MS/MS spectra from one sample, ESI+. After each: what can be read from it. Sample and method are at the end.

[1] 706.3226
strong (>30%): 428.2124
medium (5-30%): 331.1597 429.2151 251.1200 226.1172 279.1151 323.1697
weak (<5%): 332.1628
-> C32H48N7O9S+; most likely C32H47N7O9S as [M+H]+. No structure assigned. Likely class: Polypeptides. Retention time: 3.5 min.
Annotated peaks: 251.1200 = C13H19N2OS+; 226.1172 = C10H16N3O3+
Chance of each structure for C32H47N7O9S [M+H]+: CSCCC(N)C(=O)NC(Cc1ccccc1)C(=O)N1CCCC1C(=O)N1CCCC1C(=O)NC(CCC(N)=O)C(=O)NC(CO)C(=O)O (in silico): 19%; something else: 81%

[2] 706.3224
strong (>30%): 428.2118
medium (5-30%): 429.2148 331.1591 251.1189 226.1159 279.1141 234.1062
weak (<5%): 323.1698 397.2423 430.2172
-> C32H48N7O9S+; most likely C32H47N7O9S as [M+H]+. No structure assigned. Retention time: 3.5 min.
Annotated peaks: 251.1189 = C13H19N2OS+
Chance of each structure for C32H47N7O9S [M+H]+: CSCCC(N)C(=O)NC(Cc1ccccc1)C(=O)N1CCCC1C(=O)N1CCCC1C(=O)NC(CCC(N)=O)C(=O)NC(CO)C(=O)O (in silico): 21%; something else: 79%

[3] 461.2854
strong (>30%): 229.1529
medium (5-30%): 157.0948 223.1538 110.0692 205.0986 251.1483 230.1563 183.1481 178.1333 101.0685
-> Not annotated. Retention time: 3.6 min.

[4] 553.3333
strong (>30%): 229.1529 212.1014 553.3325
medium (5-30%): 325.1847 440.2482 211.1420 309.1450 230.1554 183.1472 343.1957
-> C26H45N6O7+; most likely C26H44N6O7 as [M+H]+. No structure assigned. Retention time: 3.6 min.
Annotated peaks: 553.3325 = precursor; 440.2482 = C20H34N5O6+; 343.1957 = C15H27N4O5+; 325.1847 = C15H25N4O4+; 309.1450 = C15H21N2O5+; 229.1529 = C11H21N2O3+; 212.1014 = C9H14N3O3+; 211.1420 = C11H19N2O2+

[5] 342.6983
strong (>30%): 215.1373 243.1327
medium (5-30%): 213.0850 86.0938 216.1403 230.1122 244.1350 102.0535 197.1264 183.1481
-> No annotation. Retention time: 3.7 min.

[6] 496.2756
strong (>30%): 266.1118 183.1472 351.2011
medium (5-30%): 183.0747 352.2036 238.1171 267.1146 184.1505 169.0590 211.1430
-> C23H38N5O7+; most likely C23H37N5O7 as [M+H]+. No structure assigned. Retention time: 3.7 min.
Annotated peaks: 351.2011 = C17H27N4O4+; 266.1118 = C12H16N3O4+; 238.1171 = C11H16N3O3+; 211.1430 = C11H19N2O2+; 183.1472 = C10H19N2O+; 183.0747 = C8H11N2O3+; 169.0590 = C7H9N2O3+
Chance of each structure for C23H37N5O7 [M+H]+: CCC(C)C(NC(=O)C1CCCN1C(=O)CNC(=O)C1CCC(=O)N1)C(=O)NC(C(=O)O)C(C)C (in silico): 15%; CC(C)CC(NC(=O)C1CCCN1C(=O)CNC(=O)C1CCC(=O)N1)C(=O)NC(C(=O)O)C(C)C (in silico): 4%; something else: 81%

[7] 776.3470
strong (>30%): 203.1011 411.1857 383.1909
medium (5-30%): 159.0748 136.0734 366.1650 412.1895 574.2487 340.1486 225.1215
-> C35H50N7O13+; most likely C35H49N7O13 as [M+H]+. No structure assigned. Retention time: 3.7 min.
Annotated peaks: 225.1215 = C11H17N2O3+; 203.1011 = C8H15N2O4+; 159.0748 = C6H11N2O3+
Chance of each structure for C35H49N7O13 [M+H]+: CC(C)CC(NC(=O)C1CCC(=O)N1)C(=O)NC(CC(=O)O)C(=O)NC(C)C(=O)NC(Cc1ccc(O)cc1)C(=O)N1CCCC1C(=O)NC(CO)C(=O)O (in silico): 10%; something else: 90%

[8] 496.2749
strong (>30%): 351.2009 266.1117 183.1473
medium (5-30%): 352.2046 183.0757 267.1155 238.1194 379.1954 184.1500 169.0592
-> C23H38N5O7+; most likely C23H37N5O7 as [M+H]+. No structure assigned. Retention time: 3.7 min.
Annotated peaks: 379.1954 = C18H27N4O5+; 351.2009 = C17H27N4O4+; 266.1117 = C12H16N3O4+; 183.1473 = C10H19N2O+; 183.0757 = C8H11N2O3+; 169.0592 = C7H9N2O3+
Chance of each structure for C23H37N5O7 [M+H]+: CCC(C)C(NC(=O)C1CCCN1C(=O)CNC(=O)C1CCC(=O)N1)C(=O)NC(C(=O)O)C(C)C (in silico): 15%; CC(C)CC(NC(=O)C1CCCN1C(=O)CNC(=O)C1CCC(=O)N1)C(=O)NC(C(=O)O)C(C)C (in silico): 4%; something else: 81%

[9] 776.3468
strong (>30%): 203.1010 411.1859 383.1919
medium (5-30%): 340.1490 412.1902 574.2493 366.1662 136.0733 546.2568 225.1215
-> C35H50N7O13+; most likely C35H49N7O13 as [M+H]+. No structure assigned. Retention time: 3.7 min.
Annotated peaks: 225.1215 = C11H17N2O3+; 203.1010 = C8H15N2O4+
Chance of each structure for C35H49N7O13 [M+H]+: CC(C)CC(NC(=O)C1CCC(=O)N1)C(=O)NC(CC(=O)O)C(=O)NC(C)C(=O)NC(Cc1ccc(O)cc1)C(=O)N1CCCC1C(=O)NC(CO)C(=O)O (in silico): 10%; something else: 90%

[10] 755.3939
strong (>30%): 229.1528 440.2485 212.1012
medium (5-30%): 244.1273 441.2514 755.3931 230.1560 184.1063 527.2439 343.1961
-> C33H55N8O12+; most likely C33H54N8O12 as [M+H]+. No structure assigned. Retention time: 3.8 min.
Annotated peaks: 755.3931 = precursor; 212.1012 = C9H14N3O3+; 184.1063 = C8H14N3O2+

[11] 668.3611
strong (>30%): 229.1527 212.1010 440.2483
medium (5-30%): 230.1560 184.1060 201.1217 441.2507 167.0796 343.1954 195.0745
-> C30H50N7O10+; most likely C30H49N7O10 as [M+H]+. No structure assigned. Retention time: 3.8 min.
Annotated peaks: 229.1527 = C11H21N2O3+; 212.1010 = C9H14N3O3+; 201.1217 = C9H17N2O3+; 195.0745 = C9H11N2O3+; 167.0796 = C8H11N2O2+

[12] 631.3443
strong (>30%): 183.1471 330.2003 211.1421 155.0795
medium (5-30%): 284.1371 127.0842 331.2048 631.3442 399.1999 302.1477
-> C31H47N6O8+; most likely C31H46N6O8 as [M+H]+. No structure assigned. Retention time: 4.0 min.
Annotated peaks: 631.3442 = precursor; 330.2003 = C15H28N3O5+; 302.1477 = C16H20N3O3+; 284.1371 = C16H18N3O2+; 211.1421 = C11H19N2O2+

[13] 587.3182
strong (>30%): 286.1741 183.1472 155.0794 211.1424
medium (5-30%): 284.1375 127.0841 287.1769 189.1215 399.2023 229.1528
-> C29H43N6O7+; most likely C29H42N6O7 as [M+H]+. No structure assigned. Likely class: Polypeptides. Retention time: 4.1 min.
Annotated peaks: 286.1741 = C13H24N3O4+; 284.1375 = C16H18N3O2+; 229.1528 = C11H21N2O3+; 211.1424 = C11H19N2O2+; 189.1215 = C8H17N2O3+; 183.1472 = C10H19N2O+
Chance of each structure for C29H42N6O7 [M+H]+: CC(C)CC(NC(=O)C1CCCN1C(=O)C(Cc1ccccc1)NC(=O)C1CCCN1C(=O)CN)C(=O)NCC(=O)O (in silico): 13%; CCC(C)C(NC(=O)C1CCCN1C(=O)C(Cc1ccccc1)NC(=O)C1CCCN1C(=O)CN)C(=O)NCC(=O)O (in silico): 6%; something else: 81%

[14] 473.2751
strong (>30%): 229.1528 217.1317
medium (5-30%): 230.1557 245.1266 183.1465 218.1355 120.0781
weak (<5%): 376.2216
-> C25H37N4O5+; most likely C25H36N4O5 as [M+H]+. No structure assigned. Retention time: 4.1 min.
Annotated peaks: 376.2216 = C20H30N3O4+ loss of C5H7NO; 245.1266 = C14H17N2O2+; 229.1528 = C11H21N2O3+; 217.1317 = C13H17N2O+
Chance of each structure for C25H36N4O5 [M+H]+: CCC(C)C(NC(=O)C1CCCN1C(=O)C(Cc1ccccc1)NC(=O)C1CCCN1)C(=O)O (in silico): 19%; CC(C)CC(NC(=O)C1CCCN1C(=O)C(Cc1ccccc1)NC(=O)C1CCCN1)C(=O)O (in silico): 3%; something else: 78%

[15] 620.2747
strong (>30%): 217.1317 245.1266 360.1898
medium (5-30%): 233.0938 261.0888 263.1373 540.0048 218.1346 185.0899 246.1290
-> C29H42N5O8S+; most likely C29H41N5O8S as [M+H]+. No structure assigned. Retention time: 4.2 min.
Annotated peaks: 263.1373 = C14H19N2O3+; 245.1266 = C14H17N2O2+; 217.1317 = C13H17N2O+
Chance of each structure for C29H41N5O8S [M+H]+: CSCCC(NC(=O)C(N)CCC(=O)O)C(=O)N1CCCC1C(=O)NC(Cc1ccccc1)C(=O)N1CCCC1C(=O)O (in silico): 23%; something else: 77%

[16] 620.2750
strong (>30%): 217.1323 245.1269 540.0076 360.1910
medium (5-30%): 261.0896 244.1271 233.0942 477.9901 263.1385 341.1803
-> C29H42N5O8S+; most likely C29H41N5O8S as [M+H]+. No structure assigned. Likely class: Polypeptides. Retention time: 4.2 min.
Annotated peaks: 263.1385 = C14H19N2O3+; 245.1269 = C14H17N2O2+; 244.1271 = C10H18N3O4+; 217.1323 = C13H17N2O+
Chance of each structure for C29H41N5O8S [M+H]+: CSCCC(NC(=O)C(N)CCC(=O)O)C(=O)N1CCCC1C(=O)NC(Cc1ccccc1)C(=O)N1CCCC1C(=O)O (in silico): 23%; something else: 77%

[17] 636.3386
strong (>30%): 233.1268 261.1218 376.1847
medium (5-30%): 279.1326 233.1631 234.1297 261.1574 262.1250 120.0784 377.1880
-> C34H46N5O7+; most likely C34H45N5O7 as [M+H]+. No structure assigned. Retention time: 4.3 min.
Annotated peaks: 376.1847 = C19H26N3O5+; 279.1326 = C14H19N2O4+; 261.1574 = C15H21N2O2+; 261.1218 = C14H17N2O3+; 233.1631 = C14H21N2O+; 233.1268 = C13H17N2O2+
Chance of each structure for C34H45N5O7 [M+H]+: CCC(C)C(NC(=O)C(N)Cc1ccccc1)C(=O)N1CCCC1C(=O)NC(Cc1ccc(O)cc1)C(=O)N1CCCC1C(=O)O (in silico): 7%; CC(C)CC(NC(=O)C(N)Cc1ccccc1)C(=O)N1CCCC1C(=O)NC(Cc1ccc(O)cc1)C(=O)N1CCCC1C(=O)O (in silico): 5%; something else: 88%

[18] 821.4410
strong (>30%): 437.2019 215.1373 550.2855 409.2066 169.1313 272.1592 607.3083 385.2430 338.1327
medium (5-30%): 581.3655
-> C38H61N8O12+; most likely C38H60N8O12 as [M+H]+. No structure assigned. Likely class: Polypeptides. Retention time: 4.4 min.
Annotated peaks: 215.1373 = C10H19N2O3+
Chance of each structure for C38H60N8O12 [M+H]+: CC(C)CC(NC(=O)C(NC(=O)C1CCCN1C(=O)C(CCC(=O)O)NC(=O)C1CCC(=O)N1)C(C)C)C(=O)NCC(=O)N1CCCC1C(=O)NC(C(=O)O)C(C)C (in silico): 20%; something else: 80%

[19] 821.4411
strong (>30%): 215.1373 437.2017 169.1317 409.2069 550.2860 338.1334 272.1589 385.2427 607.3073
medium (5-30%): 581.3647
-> C38H61N8O12+; most likely C38H60N8O12 as [M+H]+. No structure assigned. Retention time: 4.4 min.
Annotated peaks: 215.1373 = C10H19N2O3+; 169.1317 = C9H17N2O+
Chance of each structure for C38H60N8O12 [M+H]+: CC(C)CC(NC(=O)C(NC(=O)C1CCCN1C(=O)C(CCC(=O)O)NC(=O)C1CCC(=O)N1)C(C)C)C(=O)NCC(=O)N1CCCC1C(=O)NC(C(=O)O)C(C)C (in silico): 20%; something else: 80%

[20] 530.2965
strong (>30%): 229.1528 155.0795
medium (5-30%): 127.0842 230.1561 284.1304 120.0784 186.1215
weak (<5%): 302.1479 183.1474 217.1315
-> C27H40N5O6+; most likely C27H39N5O6 as [M+H]+. No structure assigned. Retention time: 4.4 min.
Annotated peaks: 302.1479 = C16H20N3O3+; 229.1528 = C11H21N2O3+; 186.1215 = C8H16N3O2+
Chance of each structure for C27H39N5O6 [M+H]+: CCC(C)C(NC(=O)C1CCCN1C(=O)C(Cc1ccccc1)NC(=O)C1CCCN1C(=O)CN)C(=O)O: 49%; CC(C)CC(NC(=O)C1CCCN1C(=O)C(Cc1ccccc1)NC(=O)C1CCCN1C(=O)CN)C(=O)O: 21%; something else: 30%

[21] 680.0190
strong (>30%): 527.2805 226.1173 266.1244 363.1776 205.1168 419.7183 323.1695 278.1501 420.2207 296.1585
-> No annotation. Retention time: 4.5 min.

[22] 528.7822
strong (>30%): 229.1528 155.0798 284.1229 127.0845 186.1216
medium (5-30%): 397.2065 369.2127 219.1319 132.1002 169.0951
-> Unknown. Retention time: 4.5 min.

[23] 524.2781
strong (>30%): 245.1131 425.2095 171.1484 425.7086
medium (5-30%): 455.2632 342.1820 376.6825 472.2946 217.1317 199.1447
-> Unknown. Retention time: 4.6 min.

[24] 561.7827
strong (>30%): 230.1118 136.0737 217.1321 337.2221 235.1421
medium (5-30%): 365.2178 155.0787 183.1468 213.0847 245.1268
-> No confident match or formula. Retention time: 4.7 min.

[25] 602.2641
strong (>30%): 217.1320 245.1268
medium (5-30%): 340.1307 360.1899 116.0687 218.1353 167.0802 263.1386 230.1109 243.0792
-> C29H40N5O7S+; most likely C29H39N5O7S as [M+H]+. No structure assigned. Retention time: 4.8 min.
Annotated peaks: 340.1307 = C15H22N3O4S+; 263.1386 = C14H19N2O3+; 245.1268 = C14H17N2O2+; 217.1320 = C13H17N2O+; 167.0802 = C8H11N2O2+
Chance of each structure for C29H39N5O7S [M+H]+: CSCCC(NC(=O)C1CCC(=O)N1)C(=O)N1CCCC1C(=O)NC(Cc1ccccc1)C(=O)N1CCCC1C(=O)O (in silico): 22%; something else: 78%

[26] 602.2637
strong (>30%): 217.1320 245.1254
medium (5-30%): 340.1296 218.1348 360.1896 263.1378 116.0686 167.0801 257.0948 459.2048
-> C29H40N5O7S+; most likely C29H39N5O7S as [M+H]+. No structure assigned. Retention time: 4.8 min.
Annotated peaks: 263.1378 = C14H19N2O3+; 217.1320 = C13H17N2O+; 167.0801 = C8H11N2O2+
Chance of each structure for C29H39N5O7S [M+H]+: CSCCC(NC(=O)C1CCC(=O)N1)C(=O)N1CCCC1C(=O)NC(Cc1ccccc1)C(=O)N1CCCC1C(=O)O (in silico): 22%; something else: 78%

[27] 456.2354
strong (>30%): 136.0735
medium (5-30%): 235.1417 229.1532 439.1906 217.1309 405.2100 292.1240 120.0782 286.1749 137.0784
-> No confident match or formula. Retention time: 4.9 min.

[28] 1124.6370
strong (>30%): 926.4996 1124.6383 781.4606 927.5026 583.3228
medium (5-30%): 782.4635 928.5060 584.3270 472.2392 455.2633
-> No confident match or formula. Retention time: 4.9 min.

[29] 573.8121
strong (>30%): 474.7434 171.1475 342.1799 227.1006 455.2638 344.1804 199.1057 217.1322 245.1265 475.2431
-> No confident match or formula. Retention time: 5.0 min.

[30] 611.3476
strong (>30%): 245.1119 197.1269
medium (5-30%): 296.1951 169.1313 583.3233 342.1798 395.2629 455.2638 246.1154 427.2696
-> No confident match or formula. Retention time: 5.1 min.

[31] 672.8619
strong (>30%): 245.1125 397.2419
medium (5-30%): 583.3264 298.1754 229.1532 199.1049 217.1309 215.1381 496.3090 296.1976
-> No confident match or formula. Retention time: 5.1 min.

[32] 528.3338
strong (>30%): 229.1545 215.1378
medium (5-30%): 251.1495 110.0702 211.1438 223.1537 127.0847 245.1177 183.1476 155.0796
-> Not annotated. Retention time: 5.2 min.

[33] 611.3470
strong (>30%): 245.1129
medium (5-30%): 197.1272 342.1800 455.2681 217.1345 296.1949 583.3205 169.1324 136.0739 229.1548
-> Unknown. Retention time: 5.2 min.

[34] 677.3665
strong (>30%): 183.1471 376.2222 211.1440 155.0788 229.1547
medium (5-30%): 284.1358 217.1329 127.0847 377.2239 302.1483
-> C36H49N6O7+; most likely C36H48N6O7 as [M+H]+. No structure assigned. Retention time: 5.2 min.
Annotated peaks: 302.1483 = C16H20N3O3+; 229.1547 = C11H21N2O3+; 217.1329 = C13H17N2O+; 211.1440 = C11H19N2O2+

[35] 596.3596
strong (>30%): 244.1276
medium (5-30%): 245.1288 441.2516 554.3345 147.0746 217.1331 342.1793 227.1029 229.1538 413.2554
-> No annotation. Retention time: 5.2 min.

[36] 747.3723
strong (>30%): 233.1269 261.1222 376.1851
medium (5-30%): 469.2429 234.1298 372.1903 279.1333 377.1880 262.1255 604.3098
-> C39H51N6O9+; most likely C39H50N6O9 as [M+H]+. No structure assigned. Likely class: Polypeptides. Retention time: 5.3 min.
Annotated peaks: 376.1851 = C19H26N3O5+; 372.1903 = C20H26N3O4+; 261.1222 = C14H17N2O3+; 233.1269 = C13H17N2O2+

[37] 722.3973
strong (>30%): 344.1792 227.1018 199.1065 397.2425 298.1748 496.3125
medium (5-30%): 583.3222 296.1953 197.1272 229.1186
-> No confident match or formula. Retention time: 5.4 min.

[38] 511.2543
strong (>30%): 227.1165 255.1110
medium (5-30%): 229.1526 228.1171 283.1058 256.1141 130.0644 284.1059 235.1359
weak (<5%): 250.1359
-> C27H35N4O6+; most likely C27H34N4O6 as [M+H]+. No structure assigned. Retention time: 5.4 min.
Annotated peaks: 283.1058 = C16H15N2O3+; 255.1110 = C15H15N2O2+; 229.1526 = C11H21N2O3+; 227.1165 = C14H15N2O+; 130.0644 = C9H8N+

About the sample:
Sample origin: Staphylococcus aureus
Acquired on: impact
Method: positive polarity, MS2
Time: 1.0 h
Medium: CA-MHB
Strain: LAC
Dataset: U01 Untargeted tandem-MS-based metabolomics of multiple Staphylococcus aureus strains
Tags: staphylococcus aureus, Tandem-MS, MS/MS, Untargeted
